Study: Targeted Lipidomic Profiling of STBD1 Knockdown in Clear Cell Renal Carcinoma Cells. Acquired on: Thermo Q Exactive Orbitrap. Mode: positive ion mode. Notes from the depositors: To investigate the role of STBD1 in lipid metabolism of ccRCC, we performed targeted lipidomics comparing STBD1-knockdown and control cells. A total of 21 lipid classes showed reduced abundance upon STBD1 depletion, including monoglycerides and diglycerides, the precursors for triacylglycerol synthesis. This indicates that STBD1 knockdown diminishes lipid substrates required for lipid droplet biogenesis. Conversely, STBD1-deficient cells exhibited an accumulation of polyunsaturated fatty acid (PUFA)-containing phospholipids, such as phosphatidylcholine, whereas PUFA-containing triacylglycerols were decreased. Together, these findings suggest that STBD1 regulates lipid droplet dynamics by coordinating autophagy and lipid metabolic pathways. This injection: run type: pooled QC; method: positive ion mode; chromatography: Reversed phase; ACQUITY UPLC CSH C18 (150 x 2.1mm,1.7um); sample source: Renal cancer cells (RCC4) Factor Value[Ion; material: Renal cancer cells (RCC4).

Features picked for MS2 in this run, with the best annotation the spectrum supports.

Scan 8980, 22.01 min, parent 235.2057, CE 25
81.0706,333 (C6H9+)|202.8552,314|217.1957,556 (C16H25+ loss of H2O)|235.2056,1000 (precursor)
Assignment: Ion formula C16H27O+; adduct and structure open.
Ranked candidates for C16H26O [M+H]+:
- C=C1C2CC(CC2C2CCCC(O)C2)C1(C)C: 24%
- 2-butyl-4-prop-2-enyl-1-oxaspiro[4.5]dec-3-ene, C=CCC1=CC(CCCC)OC12CCCCC2: 12%
- something else: 64%

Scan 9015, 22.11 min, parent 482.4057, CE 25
89.0604,1000|133.0867,531|264.1389,303|277.9680,390|283.1767,460 (C12H27O7+)
359.1546,307|380.9924,333
Assignment: C25H56NO7+; most likely C25H52O7 as [M+NH4]+. No structure assigned. Likely class: Organooxygen compounds.
Ranked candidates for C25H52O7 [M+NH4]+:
- CCCCCCCCCCCCCOCCOCCOCCOCCOCCOCCO: 30%
- CCCCCCCCCCCC(C)OCCOCCOCCOCCOCCOCCO (in silico): 4%
- CC(C)CCCCCCCCCCOCCOCCOCCOCCOCCOCCO: 3%
- something else: 63%

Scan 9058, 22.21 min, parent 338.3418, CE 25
88.1127,1000 (C5H14N+)|171.8460,152|276.3361,183|338.3436,204 (precursor)
Assignment: Ion formula C22H44NO+; adduct and structure open.
Ranked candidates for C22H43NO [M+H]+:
- N-pentylheptadec-9-enamide, CCCCCCCC=CCCCCCCCC(=O)NCCCCC: 35%
- something else: 65%

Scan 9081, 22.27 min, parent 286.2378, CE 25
176.1734,356|251.2007,1000 (C16H27O2+ loss of H2O + NH3)|269.2100,635
Assignment: Ion formula C16H32NO3+; adduct and structure open.
Ranked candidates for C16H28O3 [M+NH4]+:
- 3-oxo-2-pentyl-cyclopentanehexanoic acid, CCCCCC1C(=O)CCC1CCCCCC(=O)O: 24%
- something else: 76%

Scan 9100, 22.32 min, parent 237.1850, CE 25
95.0861,512 (C7H11+)|121.1015,427 (C9H13+)|135.1165,458 (C10H15+)|152.0797,411|152.1683,478
237.1848,1000 (precursor)
Assignment: Ion formula C15H25O2+; adduct and structure open.
Ranked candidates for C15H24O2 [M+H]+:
- [4-(4-methylpent-3-enyl)cyclohex-3-en-1-yl]methyl acetate, CC(=O)OCC1CC=C(CCC=C(C)C)CC1: 27%
- 4-(2-adamantyl)pentanoic acid, CC(CCC(=O)O)C1C2CC3CC(C2)CC1C3: 4%
- 4-(1-adamantyl)pentanoic acid, CC(CCC(=O)O)C12CC3CC(CC(C3)C1)C2: 4%
- something else: 65%

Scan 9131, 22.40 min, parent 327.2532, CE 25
81.0705,580 (C6H9+)|89.0605,1000|95.0860,851 (C7H11+)|97.1016,603 (C7H13+)|109.1012,562 (C8H13+)
133.0862,828|327.2527,749 (precursor)
Assignment: Ion formula C19H35O4+; adduct and structure open.

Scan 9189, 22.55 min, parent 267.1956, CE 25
81.0709,337 (C6H9+)|238.9004,319|249.1852,465 (C16H25O2+ loss of H2O)|267.1960,1000 (precursor)
Assignment: Ion formula C16H27O3+; adduct and structure open.
Ranked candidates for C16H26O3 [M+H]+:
- Malfilanol B, COC(=O)C1=CC2CC(C)(C)CCC(C)(O)C2CC1: 24%
- CC12OC3(CCCCC3)C(C)(OC13CCCCC3)O2: 4%
- CC(CO)C1CCC(C)C2CCC3(C)C=CC12OO3: 3%
- something else: 69%

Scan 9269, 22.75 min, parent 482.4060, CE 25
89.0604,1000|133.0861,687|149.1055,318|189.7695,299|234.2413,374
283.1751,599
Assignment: Ion formula C25H56NO7+; adduct and structure open. Likely class: Organooxygen compounds.

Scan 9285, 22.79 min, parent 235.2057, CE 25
95.0860,403 (C7H11+)|122.8301,311|133.1015,491 (C10H13+)|217.1953,1000 (C16H25+ loss of H2O)|235.2054,795 (precursor)
Assignment: Ion formula C16H27O+; adduct and structure open.
Ranked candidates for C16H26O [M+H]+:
- CC1CC(C)(C)C2=CCC3(C)OC3C2C1(C)C: 24%
- C=C1CC2(C)OC3(CC2C(C)C)C(C)CCC13: 9%
- 2-butyl-4-prop-2-enyl-1-oxaspiro[4.5]dec-3-ene, C=CCC1=CC(CCCC)OC12CCCCC2: 6%
- something else: 61%

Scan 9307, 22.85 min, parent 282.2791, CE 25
97.1016,310 (C7H13+)|135.1172,235 (C10H15+)|247.2423,285 (C18H31+ loss of H2O + NH3)|282.2798,1000 (precursor)
Assignment: Ion formula C18H36NO+; adduct and structure open.

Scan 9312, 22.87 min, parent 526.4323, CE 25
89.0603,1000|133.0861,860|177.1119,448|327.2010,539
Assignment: C27H60NO8+; most likely C27H56O8 as [M+NH4]+. No structure assigned. Likely class: Organooxygen compounds.
Ranked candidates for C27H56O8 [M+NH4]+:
- CCCCCCCCCCCCCOCCOCCOCCOCCOCCOCCOCCO: 19%
- CCCCCCCCCCCC(C)OCCOCCOCCOCCOCCOCCOCCO (in silico): 10%
- something else: 71%

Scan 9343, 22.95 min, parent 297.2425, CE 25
81.0705,228 (C6H9+)|83.0864,122 (C6H11+)|95.0862,361 (C7H11+)|107.0860,119 (C8H11+)|109.1016,157 (C8H13+)
141.1277,122 (C9H17O+)|155.1434,199 (C10H19O+)|162.0987,106|169.1593,155 (C11H21O+)|243.2106,155
261.2208,136|279.2333,1000 (C18H31O2+ loss of H2O)|297.2427,163 (precursor)
Assignment: Ion formula C18H33O3+; adduct and structure open.

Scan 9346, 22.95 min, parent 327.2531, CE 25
81.0705,395 (C6H9+)|89.0604,677|89.9790,325|95.0858,439 (C7H11+)|123.1170,374 (C9H15+)
127.1120,560 (C8H15O+)|215.0491,320|219.1814,318|254.9599,334|271.2239,386
327.2533,1000 (precursor)
Assignment: Ion formula C19H35O4+; adduct and structure open.
Ranked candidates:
- bempedoic acid, CC(C)(CCCCCC(O)CCCCCC(C)(C)C(=O)O)C(=O)O as [M+H-H2O]+: 30%
- Avocadyne Acetate, C#CCCCCCCCCCCCC(O)CC(O)COC(C)=O as [M+H]+: 5%
- Avocadyne 2-acetate, C#CCCCCCCCCCCCC(O)CC(CO)OC(C)=O as [M+H]+: 5%
- something else: 60%

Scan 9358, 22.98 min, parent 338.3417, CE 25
83.0860,260 (C6H11+)|88.1127,1000 (C5H14N+)|123.9594,180|134.0466,165|135.1174,180 (C10H15+)
173.8285,150|224.7615,151|227.9816,173|338.3412,376 (precursor)
Assignment: Ion formula C22H44NO+; adduct and structure open.

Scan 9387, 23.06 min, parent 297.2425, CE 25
81.0706,277 (C6H9+)|95.0862,272 (C7H11+)|109.1017,260 (C8H13+)|121.1014,195 (C9H13+)|141.9946,106
149.1329,111 (C11H17+)|169.1228,97 (C10H17O2+)|169.1586,107 (C11H21O+)|251.2379,109 (C17H31O+ loss of CH2O2)|261.2212,172
279.2327,1000 (C18H31O2+ loss of H2O)
Assignment: Ion formula C18H33O3+; adduct and structure open.

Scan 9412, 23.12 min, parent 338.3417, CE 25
88.1128,1000 (C5H14N+)|97.1018,223 (C7H13+)|195.0935,161|326.8451,137|338.3415,506 (precursor)
Assignment: Ion formula C22H44NO+; adduct and structure open.
Ranked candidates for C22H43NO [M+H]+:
- N-pentylheptadec-9-enamide, CCCCCCCC=CCCCCCCCC(=O)NCCCCC: 27%
- N,N-dipentyldodec-2-enamide, CCCCCCCCCC=CC(=O)N(CCCCC)CCCCC: 3%
- something else: 70%

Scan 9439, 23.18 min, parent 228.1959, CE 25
81.0706,723 (C6H9+)|95.0858,785 (C7H11+)|175.1479,1000 (C13H19+ loss of 2 H2O + NH3)
Assignment: Ion formula C13H26NO2+; adduct and structure open.

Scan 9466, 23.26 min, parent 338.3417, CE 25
83.0864,161 (C6H11+)|88.1128,1000 (C5H14N+)|97.1018,253 (C7H13+)|321.3157,241 (C22H41O+ loss of NH3)|328.3014,180
338.3419,880 (precursor)
Assignment: C22H44NO+; most likely C22H43NO as [M+H]+. No structure assigned.
Ranked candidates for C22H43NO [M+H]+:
- N-pentylheptadec-9-enamide, CCCCCCCC=CCCCCCCCC(=O)NCCCCC: 47%
- something else: 53%

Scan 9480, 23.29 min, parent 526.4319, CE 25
87.0133,317|89.0604,1000|97.9322,343|133.0862,702|272.6957,374
327.2021,454 (C14H31O8+)
Assignment: C27H60NO8+; most likely C27H56O8 as [M+NH4]+. No structure assigned. Likely class: Organooxygen compounds.
Ranked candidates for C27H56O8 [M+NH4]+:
- CCCCCCCCCCCCCOCCOCCOCCOCCOCCOCCOCCO: 30%
- CC(C)CCCCCCCCCCOCCOCCOCCOCCOCCOCCOCCO: 7%
- CCCCCCCCCCCC(C)OCCOCCOCCOCCOCCOCCOCCO (in silico): 4%
- something else: 59%

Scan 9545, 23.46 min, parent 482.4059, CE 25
89.0604,939|133.0858,608|160.1933,360|283.1755,1000 (C12H27O7+)|385.3149,423
407.7869,446|470.4021,422
Assignment: C25H56NO7+; most likely C25H52O7 as [M+NH4]+. No structure assigned. Likely class: Organooxygen compounds.
Ranked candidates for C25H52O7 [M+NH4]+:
- CCCCCCCCCCCCCOCCOCCOCCOCCOCCOCCO: 25%
- CCCCCCCCCCCC(C)OCCOCCOCCOCCOCCOCCO (in silico): 5%
- something else: 70%

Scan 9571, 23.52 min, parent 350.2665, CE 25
90.9771,614|304.2615,1000 (C18H35NNaO+ loss of CH2O2)|333.2429,383|350.2672,739 (precursor)
Assignment: Ion formula C19H37NNaO3+; adduct and structure open.
Ranked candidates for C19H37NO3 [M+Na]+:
- Ala-C16:0, CCCCCCCCCCCCCCCC(=O)NC(C)C(=O)O: 8%
- Val-C14:0, CCCCCCCCCCCCCC(=O)NC(C(=O)O)C(C)C: 4%
- something else: 88%

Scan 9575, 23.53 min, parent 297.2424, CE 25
81.0707,239 (C6H9+)|83.0859,174 (C6H11+)|84.9115,129|95.0859,343 (C7H11+)|109.1016,344 (C8H13+)
112.1181,123|112.9331,119|129.1190,158|141.1271,183 (C9H17O+)|169.1596,175 (C11H21O+)
181.9417,134|243.2103,254|251.2372,147 (C17H31O+ loss of CH2O2)|261.2220,187 (C18H29O+ loss of 2 H2O)|279.2324,1000 (C18H31O2+ loss of H2O)
297.2433,165 (precursor)
Assignment: Ion formula C18H33O3+; adduct and structure open.
